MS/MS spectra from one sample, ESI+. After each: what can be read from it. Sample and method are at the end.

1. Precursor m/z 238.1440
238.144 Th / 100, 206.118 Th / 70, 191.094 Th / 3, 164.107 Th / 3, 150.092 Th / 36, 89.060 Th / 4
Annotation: Composition C13H20NO3+; not identified further. Estimated probability 0.99. Retention time: 3.9 min.
Fragment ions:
- 150.092 C9H12NO+ (C4H8O2 lost)
- 206.118 C12H16NO2+ (CH4O lost)
- 238.144 precursor

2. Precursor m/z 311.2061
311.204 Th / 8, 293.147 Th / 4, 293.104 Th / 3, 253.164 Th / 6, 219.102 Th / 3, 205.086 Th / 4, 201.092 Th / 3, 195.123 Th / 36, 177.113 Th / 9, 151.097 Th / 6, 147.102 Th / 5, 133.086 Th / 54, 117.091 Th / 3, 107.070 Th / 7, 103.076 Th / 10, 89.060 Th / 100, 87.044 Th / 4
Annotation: C14H31O7+; most likely C14H30O7 as [M+H]+. No structure assigned. Estimated probability 0.97. Retention time: 3.9 min.
Fragment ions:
- 89.060 C4H9O2+
- 103.076 C5H11O2+
- 107.070 C4H11O3+
- 133.086 C6H13O3+
- 147.102 C7H15O3+
- 151.097 C6H15O4+
- 177.113 C8H17O4+
- 195.123 C8H19O5+
- 253.164 C11H25O6+ (C3H6O lost)
- 311.204 precursor

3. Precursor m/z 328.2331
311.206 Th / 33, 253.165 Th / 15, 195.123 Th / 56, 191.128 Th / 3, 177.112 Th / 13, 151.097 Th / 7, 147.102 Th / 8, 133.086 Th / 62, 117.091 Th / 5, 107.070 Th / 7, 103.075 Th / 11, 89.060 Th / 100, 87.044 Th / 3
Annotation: C14H34NO7+; most likely C14H30O7 as [M+NH4]+. No structure assigned. Estimated probability 0.99. Retention time: 3.9 min.
Fragment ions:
- 89.060 C4H9O2+
- 103.075 C5H11O2+
- 107.070 C4H11O3+
- 117.091 C6H13O2+
- 133.086 C6H13O3+
- 147.102 C7H15O3+
- 151.097 C6H15O4+
- 177.112 C8H17O4+
- 195.123 C8H19O5+
- 253.165 C11H25O6+ (C3H9NO lost)
- 311.206 C14H31O7+ (NH3 lost)
Ranked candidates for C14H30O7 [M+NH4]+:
- OCCCOCCOCCOCCOCCOCCCO: 10%
- OCCCOCCCOCCOCCOCCOCCO (in silico): 5%
- CC(O)COC(C)COCCOCCOCCOCCO (in silico): 4%
- something else: 81%

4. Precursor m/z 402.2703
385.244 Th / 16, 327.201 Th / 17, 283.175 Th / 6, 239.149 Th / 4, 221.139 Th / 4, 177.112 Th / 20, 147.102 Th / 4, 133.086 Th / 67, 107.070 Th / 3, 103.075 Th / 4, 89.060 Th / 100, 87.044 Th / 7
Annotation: C17H40NO9+; most likely C17H36O9 as [M+NH4]+. No structure assigned. Estimated probability 0.98. Retention time: 4.0 min.
Fragment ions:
- 87.044 C4H7O2+
- 89.060 C4H9O2+
- 103.075 C5H11O2+
- 133.086 C6H13O3+
- 177.112 C8H17O4+
- 283.175 C12H27O7+
- 327.201 C14H31O8+ (C3H9NO lost)
- 385.244 C17H37O9+ (NH3 lost)

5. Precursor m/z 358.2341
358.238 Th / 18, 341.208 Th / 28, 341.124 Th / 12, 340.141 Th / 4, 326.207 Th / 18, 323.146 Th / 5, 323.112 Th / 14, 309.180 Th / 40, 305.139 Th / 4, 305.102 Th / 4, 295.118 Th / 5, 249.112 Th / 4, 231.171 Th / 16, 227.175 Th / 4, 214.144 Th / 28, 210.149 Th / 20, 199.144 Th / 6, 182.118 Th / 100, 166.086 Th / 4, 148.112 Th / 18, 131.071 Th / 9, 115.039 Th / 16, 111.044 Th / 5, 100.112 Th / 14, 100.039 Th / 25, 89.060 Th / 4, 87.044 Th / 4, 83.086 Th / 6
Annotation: C17H32N3O5+; most likely C17H31N3O5 as [M+H]+. No structure assigned. Estimated probability 0.91. Retention time: 4.0 min.
Fragment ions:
- 83.086 C6H11+
- 87.044 C4H7O2+
- 100.039 C4H6NO2+
- 100.112 C6H14N+
- 111.044 C6H7O2+
- 115.039 C5H7O3+
- 131.071 C6H11O3+
- 148.112 C10H14N+
- 166.086 C9H12NO2+
- 182.118 C10H16NO2+
- 199.144 C10H19N2O2+
- 210.149 C12H20NO2+
- 214.144 C11H20NO3+
- 231.171 C11H23N2O3+
- 326.207 C16H28N3O4+ (CH4O lost)
- 341.208 C17H29N2O5+ (NH3 lost)
- 358.238 precursor

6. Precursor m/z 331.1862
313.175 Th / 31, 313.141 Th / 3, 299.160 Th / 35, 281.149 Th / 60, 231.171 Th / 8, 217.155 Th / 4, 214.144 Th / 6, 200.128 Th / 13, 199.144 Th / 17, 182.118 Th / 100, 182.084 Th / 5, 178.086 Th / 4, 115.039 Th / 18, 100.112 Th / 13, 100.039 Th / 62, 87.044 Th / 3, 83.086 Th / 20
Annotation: C15H27N2O6+; most likely C15H26N2O6 as [M+H]+. No structure assigned. Estimated probability 1.00. Retention time: 4.0 min.
Fragment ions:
- 83.086 C6H11+
- 100.039 C4H6NO2+
- 100.112 C6H14N+
- 115.039 C5H7O3+
- 182.118 C10H16NO2+
- 199.144 C10H19N2O2+
- 200.128 C10H18NO3+
- 214.144 C11H20NO3+
- 231.171 C11H23N2O3+
- 281.149 C14H21N2O4+ (CH6O2 lost)
- 299.160 C14H23N2O5+ (CH4O lost)
- 313.175 C15H25N2O5+ (H2O lost)

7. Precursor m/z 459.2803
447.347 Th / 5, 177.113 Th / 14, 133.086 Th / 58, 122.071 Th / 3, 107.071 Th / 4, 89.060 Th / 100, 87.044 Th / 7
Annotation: Composition C20H43O11+; not identified further. Estimated probability 0.99. Retention time: 4.1 min.
Fragment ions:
- 87.044 C4H7O2+
- 89.060 C4H9O2+
- 107.071 C4H11O3+
- 133.086 C6H13O3+
- 177.113 C8H17O4+

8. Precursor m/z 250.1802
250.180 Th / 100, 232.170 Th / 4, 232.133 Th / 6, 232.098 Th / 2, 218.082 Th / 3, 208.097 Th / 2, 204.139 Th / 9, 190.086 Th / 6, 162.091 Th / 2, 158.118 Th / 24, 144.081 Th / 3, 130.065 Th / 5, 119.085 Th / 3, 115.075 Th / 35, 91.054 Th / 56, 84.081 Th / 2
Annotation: C15H24NO2+; most likely C15H24NO2 as [M]+. No structure assigned. Estimated probability 0.74. Retention time: 4.1 min.
Fragment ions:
- 91.054 C7H7+
- 115.075 C6H11O2+
- 119.085 C9H11+
- 130.065 C9H8N+
- 158.118 C8H16NO2+ (C7H8 lost)
- 162.091 C10H12NO+ (C5H12O lost)
- 204.139 C13H18NO+ (C2H6O lost)
- 232.170 C15H22NO+ (H2O lost)
- 250.180 precursor
Ranked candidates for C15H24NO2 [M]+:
- COC(=O)CCCC[N+](C)(C)Cc1ccccc1 (in silico): 8%
- C[N+](C)(CCCCCC(=O)O)Cc1ccccc1 (in silico): 3%
- benzyl-dimethyl-(3-propanoyloxypropyl)azanium, CCC(=O)OCCC[N+](C)(C)Cc1ccccc1: 3%
- something else: 86%

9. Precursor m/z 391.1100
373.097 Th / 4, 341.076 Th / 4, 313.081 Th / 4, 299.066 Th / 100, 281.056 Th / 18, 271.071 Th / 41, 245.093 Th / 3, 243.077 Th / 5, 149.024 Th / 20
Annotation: C20H18F3N2OS+ fits the precursor and fragments; [M+H]+ of C20H17F3N2OS. Structure not assigned. Retention time: 4.1 min.
Fragment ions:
- 149.024 C6H7F2S+
- 271.071 C12H13F2N2OS+
- 299.066 C16H12FN2OS+ (C4H6F2 lost)
- 313.081 C17H14FN2OS+ (C3H4F2 lost)

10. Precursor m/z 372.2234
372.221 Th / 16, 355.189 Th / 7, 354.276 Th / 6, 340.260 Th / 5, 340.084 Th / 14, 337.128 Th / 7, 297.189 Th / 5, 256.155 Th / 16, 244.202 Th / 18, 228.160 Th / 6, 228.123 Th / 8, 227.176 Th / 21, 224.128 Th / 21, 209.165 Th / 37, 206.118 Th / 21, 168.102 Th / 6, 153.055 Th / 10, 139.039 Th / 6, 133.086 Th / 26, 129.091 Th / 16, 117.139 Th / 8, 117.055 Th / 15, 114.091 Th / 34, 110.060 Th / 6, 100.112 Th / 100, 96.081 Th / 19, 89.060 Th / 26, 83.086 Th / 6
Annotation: Composition C15H34NO9+; not identified further. Estimated probability 0.91. Retention time: 4.1 min.
Fragment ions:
- 83.086 C6H11+
- 89.060 C4H9O2+
- 117.055 C5H9O3+
- 129.091 C7H13O2+
- 133.086 C6H13O3+
- 139.039 C7H7O3+
- 153.055 C8H9O3+
- 168.102 C9H14NO2+
- 224.128 C12H18NO3+
- 228.160 C12H22NO3+
- 256.155 C13H22NO4+
- 372.221 precursor

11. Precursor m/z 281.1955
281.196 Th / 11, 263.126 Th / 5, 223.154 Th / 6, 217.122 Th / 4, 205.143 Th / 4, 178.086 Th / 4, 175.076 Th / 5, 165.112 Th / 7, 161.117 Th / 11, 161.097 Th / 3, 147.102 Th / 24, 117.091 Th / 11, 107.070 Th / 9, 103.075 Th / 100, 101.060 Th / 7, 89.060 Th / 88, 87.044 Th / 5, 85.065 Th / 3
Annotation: C13H29O6+; most likely C13H28O6 as [M+H]+. No structure assigned. Estimated probability 0.99. Retention time: 4.2 min.
Fragment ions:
- 87.044 C4H7O2+
- 89.060 C4H9O2+
- 101.060 C5H9O2+
- 103.075 C5H11O2+
- 107.070 C4H11O3+
- 117.091 C6H13O2+
- 147.102 C7H15O3+
- 161.117 C8H17O3+
- 165.112 C7H17O4+
- 223.154 C10H23O5+ (C3H6O lost)
- 281.196 precursor

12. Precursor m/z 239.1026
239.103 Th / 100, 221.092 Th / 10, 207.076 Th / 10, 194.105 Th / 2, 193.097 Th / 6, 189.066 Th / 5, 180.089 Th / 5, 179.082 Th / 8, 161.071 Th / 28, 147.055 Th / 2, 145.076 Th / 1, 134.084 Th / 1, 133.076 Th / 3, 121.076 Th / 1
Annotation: C11H15N2O4+; most likely C11H14N2O4 as [M+H]+. No structure assigned. Estimated probability 0.97. Retention time: 4.2 min.
Fragment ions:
- 133.076 C8H9N2+
- 145.076 C9H9N2+ (C2H6O4 lost)
- 147.055 C8H7N2O+ (C3H8O3 lost)
- 161.071 C9H9N2O+ (C2H6O3 lost)
- 179.082 C9H11N2O2+ (C2H4O2 lost)
- 180.089 C9H12N2O2+•
- 189.066 C10H9N2O2+ (CH6O2 lost)
- 193.097 C10H13N2O2+ (CH2O2 lost)
- 207.076 C10H11N2O3+ (CH4O lost)
- 221.092 C11H13N2O3+ (H2O lost)
- 239.103 precursor
Ranked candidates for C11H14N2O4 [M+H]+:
- 3-[5-(3-methoxy-3-oxopropyl)pyrazin-2-yl]propanoic acid, COC(=O)CCc1cnc(CCC(=O)O)cn1: 17%
- something else: 83%

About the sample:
Species: Pseudo-nitzschia delicatissima
Mass spectrometer: Q-Exactive
Extract: filtered (DOM)
Material: culture dissolved organic matter
Project: Pseudonitzschia Metabolomes
Tags: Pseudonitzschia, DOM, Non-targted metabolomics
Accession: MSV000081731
